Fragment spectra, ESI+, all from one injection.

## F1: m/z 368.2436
368.2447 = 100 = precursor / 350.2332 = 41 = C20H32NO4+ (loss of H2O) / 114.0914 = 19 = C6H12NO+ / 207.1016 = 10 = C12H15O3+ / 333.1343 = 9 / 351.1447 = 7 / 179.1064 = 6 = C11H15O2+ / 147.0804 = 5 = C10H11O+ / 287.1284 = 4 / 175.0748 = 4 = C11H11O2+
Which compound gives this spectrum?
Ion formula probably C20H34NO5+. RT = 5.3 min

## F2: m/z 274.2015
116.0703 = 100 = C5H10NO2+ / 214.1798 = 93 = C12H24NO2+ (loss of C2H4O2) / 274.2008 = 81 = precursor / 102.0548 = 55 = C4H8NO2+ / 162.0758 = 15 = C6H12NO4+ / 84.0443 = 9 = C4H6NO+
What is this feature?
Ion formula C14H28NO4+; adduct and structure open. RT = 5.3 min

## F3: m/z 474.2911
202.1802 = 100 = C11H24NO2+ / 103.0753 = 69 = C5H11O2+ / 143.0702 = 49 = C7H11O3+ / 89.0597 = 37 = C4H9O2+ / 95.0491 = 32 = C6H7O+ / 161.0811 = 31 = C7H13O4+ / 86.0965 = 31 / 127.0753 = 28 = C7H11O2+ / 97.0650 = 26 = C6H9O+ / 109.0650 = 24 = C7H9O+
Which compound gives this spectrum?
Ion formula C20H44NO11+; adduct and structure open. RT = 5.3 min

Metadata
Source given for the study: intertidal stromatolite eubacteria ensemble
MS platform: Q Exactive
Study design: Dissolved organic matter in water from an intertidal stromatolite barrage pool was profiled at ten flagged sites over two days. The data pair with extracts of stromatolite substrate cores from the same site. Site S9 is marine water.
Setting: stromatolite barrage pool
Method: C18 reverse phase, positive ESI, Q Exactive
Site: S7
Material: pool water (dissolved organic matter)
Extract: methanol (100%)
Study: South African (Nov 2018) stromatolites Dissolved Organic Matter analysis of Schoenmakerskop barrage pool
